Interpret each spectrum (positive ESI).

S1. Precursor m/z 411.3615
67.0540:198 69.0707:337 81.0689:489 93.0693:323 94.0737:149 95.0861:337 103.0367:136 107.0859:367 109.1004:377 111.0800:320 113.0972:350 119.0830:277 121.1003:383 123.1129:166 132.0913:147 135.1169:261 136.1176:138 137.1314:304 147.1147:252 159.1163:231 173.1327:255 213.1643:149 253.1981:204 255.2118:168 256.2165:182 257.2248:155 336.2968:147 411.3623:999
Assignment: Composition C29H47O+; not identified further. Class: Steroids and steroid derivatives. (p = 0.93). tR 25.5 min.
Possible structures for C29H46O [M+H]+ (probability): C=C(CCC(C)C1CC=C2C3=C(CCC21C)C1(C)C(C)CC(O)CC1CC3)C(C)C 0.05; 4alpha-methyl-5alpha-ergosta-8,14,24(28)-trien-3beta-ol, C=C(CCC(C)C1CC=C2C3=C(CCC21C)C1(C)CCC(O)C(C)C1CC3)C(C)C 0.04; 4,4-Dimethylcholesta-8,14,24-trienol, CC(C)=CCCC(C)C1CC=C2C3=C(CCC21C)C1(C)CCC(O)C(C)(C)C1CC3 0.03; something else 0.88
Peak formulas, by exact mass: 411.3623 = C29H47O+ precursor; 257.2248 = C19H29+; 256.2165 = C19H28+•; 213.1643 = C16H21+; 173.1327 = C13H17+; 159.1163 = C12H15+; 137.1314 = C10H17+; 135.1169 = C10H15+; 121.1003 = C9H13+; 111.0800 = C7H11O+; 109.1004 = C8H13+; 107.0859 = C8H11+; 95.0861 = C7H11+; 93.0693 = C7H9+; 81.0689 = C6H9+; 69.0707 = C5H9+; 67.0540 = C5H7+

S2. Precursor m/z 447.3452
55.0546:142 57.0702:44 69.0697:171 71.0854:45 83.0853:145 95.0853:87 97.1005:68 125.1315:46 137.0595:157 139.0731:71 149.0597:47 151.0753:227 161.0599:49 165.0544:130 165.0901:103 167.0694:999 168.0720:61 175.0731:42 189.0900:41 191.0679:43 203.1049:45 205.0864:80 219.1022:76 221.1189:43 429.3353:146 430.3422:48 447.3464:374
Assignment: Composition C28H47O4+; not identified further. (p = 0.91). tR 25.5 min.
Peak formulas, by exact mass: 447.3464 = C28H47O4+ precursor; 429.3353 = C28H45O3+ (H2O lost); 219.1022 = C13H15O3+; 205.0864 = C12H13O3+; 189.0900 = C12H13O2+; 167.0694 = C9H11O3+; 165.0901 = C10H13O2+; 165.0544 = C9H9O3+; 161.0599 = C10H9O2+; 151.0753 = C9H11O2+; 149.0597 = C9H9O2+; 137.0595 = C8H9O2+; 125.1315 = C9H17+; 97.1005 = C7H13+; 95.0853 = C7H11+; 83.0853 = C6H11+; 71.0854 = C5H11+; 69.0697 = C5H9+; 57.0702 = C4H9+; 55.0546 = C4H7+

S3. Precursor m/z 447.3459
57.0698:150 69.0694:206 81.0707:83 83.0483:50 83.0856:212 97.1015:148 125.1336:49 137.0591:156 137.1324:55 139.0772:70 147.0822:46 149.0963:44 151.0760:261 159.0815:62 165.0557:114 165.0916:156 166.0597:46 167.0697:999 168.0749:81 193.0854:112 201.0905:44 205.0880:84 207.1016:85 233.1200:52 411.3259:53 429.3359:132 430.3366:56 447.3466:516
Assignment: Composition C28H47O4+; not identified further. (p = 0.91). tR 25.5 min.
Peak formulas, by exact mass: 447.3466 = C28H47O4+ precursor; 429.3359 = C28H45O3+ (H2O lost); 411.3259 = C28H43O2+ (2 H2O lost); 207.1016 = C12H15O3+; 201.0905 = C13H13O2+; 193.0854 = C11H13O3+; 167.0697 = C9H11O3+; 165.0916 = C10H13O2+; 151.0760 = C9H11O2+; 149.0963 = C10H13O+; 137.1324 = C10H17+; 137.0591 = C8H9O2+; 97.1015 = C7H13+; 83.0856 = C6H11+; 83.0483 = C5H7O+; 69.0694 = C5H9+; 57.0698 = C4H9+

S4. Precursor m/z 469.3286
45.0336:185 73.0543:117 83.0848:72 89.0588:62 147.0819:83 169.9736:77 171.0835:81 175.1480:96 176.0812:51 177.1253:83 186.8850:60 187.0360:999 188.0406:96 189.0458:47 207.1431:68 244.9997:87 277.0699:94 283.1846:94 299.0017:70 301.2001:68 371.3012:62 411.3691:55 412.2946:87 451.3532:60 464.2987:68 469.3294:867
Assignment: Composition C28H46NaO4+; not identified further. This ion alone may not settle the call. (p = 0.91). tR 25.5 min.
Peak formulas, by exact mass: 469.3294 = C28H46NaO4+ precursor; 187.0360 = C9H8NaO3+; 177.1253 = C10H18NaO+; 175.1480 = C13H19+; 83.0848 = C6H11+; 45.0336 = C2H5O+

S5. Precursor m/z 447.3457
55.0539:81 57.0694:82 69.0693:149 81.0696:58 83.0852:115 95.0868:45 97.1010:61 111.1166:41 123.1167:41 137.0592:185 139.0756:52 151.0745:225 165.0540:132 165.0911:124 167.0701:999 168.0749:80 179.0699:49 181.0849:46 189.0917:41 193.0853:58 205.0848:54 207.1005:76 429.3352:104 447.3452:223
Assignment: Composition C28H47O4+; not identified further. (p = 0.91). tR 25.5 min.
Peak formulas, by exact mass: 447.3452 = C28H47O4+ precursor; 429.3352 = C28H45O3+ (H2O lost); 207.1005 = C12H15O3+; 205.0848 = C12H13O3+; 193.0853 = C11H13O3+; 189.0917 = C12H13O2+; 181.0849 = C10H13O3+; 179.0699 = C10H11O3+; 167.0701 = C9H11O3+; 165.0911 = C10H13O2+; 165.0540 = C9H9O3+; 151.0745 = C9H11O2+; 139.0756 = C8H11O2+; 137.0592 = C8H9O2+; 123.1167 = C9H15+; 111.1166 = C8H15+; 97.1010 = C7H13+; 83.0852 = C6H11+; 81.0696 = C6H9+; 69.0693 = C5H9+; 57.0694 = C4H9+; 55.0539 = C4H7+

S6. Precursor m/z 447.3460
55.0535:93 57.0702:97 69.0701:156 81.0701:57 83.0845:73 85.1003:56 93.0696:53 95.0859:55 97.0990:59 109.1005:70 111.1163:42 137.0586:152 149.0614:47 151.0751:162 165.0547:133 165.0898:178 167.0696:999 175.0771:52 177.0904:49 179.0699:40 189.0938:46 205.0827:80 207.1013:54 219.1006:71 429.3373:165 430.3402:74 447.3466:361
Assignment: Composition C28H47O4+; not identified further. (p = 0.91). tR 25.5 min.
Peak formulas, by exact mass: 447.3466 = C28H47O4+ precursor; 429.3373 = C28H45O3+ (H2O lost); 219.1006 = C13H15O3+; 207.1013 = C12H15O3+; 179.0699 = C10H11O3+; 177.0904 = C11H13O2+; 167.0696 = C9H11O3+; 165.0898 = C10H13O2+; 165.0547 = C9H9O3+; 151.0751 = C9H11O2+; 137.0586 = C8H9O2+; 111.1163 = C8H15+; 109.1005 = C8H13+; 95.0859 = C7H11+; 93.0696 = C7H9+; 85.1003 = C6H13+; 83.0845 = C6H11+; 81.0701 = C6H9+; 69.0701 = C5H9+; 57.0702 = C4H9+; 55.0535 = C4H7+

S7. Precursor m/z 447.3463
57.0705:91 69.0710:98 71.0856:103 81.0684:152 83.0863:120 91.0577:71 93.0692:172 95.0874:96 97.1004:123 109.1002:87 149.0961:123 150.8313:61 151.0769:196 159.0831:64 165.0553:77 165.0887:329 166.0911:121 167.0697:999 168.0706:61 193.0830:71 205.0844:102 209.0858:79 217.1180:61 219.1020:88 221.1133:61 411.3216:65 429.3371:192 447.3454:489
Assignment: Composition C28H47O4+; not identified further. (p = 0.93). tR 25.4 min.
Peak formulas, by exact mass: 447.3454 = C28H47O4+ precursor; 429.3371 = C28H45O3+ (H2O lost); 219.1020 = C13H15O3+; 205.0844 = C12H13O3+; 167.0697 = C9H11O3+; 149.0961 = C10H13O+; 109.1002 = C8H13+; 97.1004 = C7H13+; 93.0692 = C7H9+; 83.0863 = C6H11+; 71.0856 = C5H11+; 57.0705 = C4H9+

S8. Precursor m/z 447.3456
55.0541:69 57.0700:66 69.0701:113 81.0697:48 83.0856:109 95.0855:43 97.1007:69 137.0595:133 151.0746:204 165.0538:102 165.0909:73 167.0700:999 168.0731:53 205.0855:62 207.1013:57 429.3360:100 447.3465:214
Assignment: Composition C28H47O4+; not identified further. (p = 0.91). tR 25.5 min.
Peak formulas, by exact mass: 447.3465 = C28H47O4+ precursor; 429.3360 = C28H45O3+ (H2O lost); 207.1013 = C12H15O3+; 205.0855 = C12H13O3+; 167.0700 = C9H11O3+; 165.0909 = C10H13O2+; 165.0538 = C9H9O3+; 151.0746 = C9H11O2+; 137.0595 = C8H9O2+; 97.1007 = C7H13+; 95.0855 = C7H11+; 83.0856 = C6H11+; 81.0697 = C6H9+; 69.0701 = C5H9+; 57.0700 = C4H9+; 55.0541 = C4H7+

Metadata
Sample origin: Nepenthes x ventrata
MS platform: Bruker Daltonics maXis series
Preparation in this study: Tissue powder extracted with MeOH:ammonium acetate buffer (polar) or MTBE:MeOH:water (lipid); UPLC-ESI-qTOF (Bruker maXis), positive mode, data-dependent MS/MS; polar extracts injected concentrated and 1:10 diluted.
Material: leaf blade
Extract: polar (methanol buffer)
Method: concentrated injection, positive mode
Treatment: fed Drosophila melanogaster
Time: 72 h
Project: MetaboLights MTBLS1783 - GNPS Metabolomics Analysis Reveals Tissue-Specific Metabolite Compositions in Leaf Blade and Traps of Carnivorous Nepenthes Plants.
Keywords: GNPS Metabolomics MetaboLights
MassIVE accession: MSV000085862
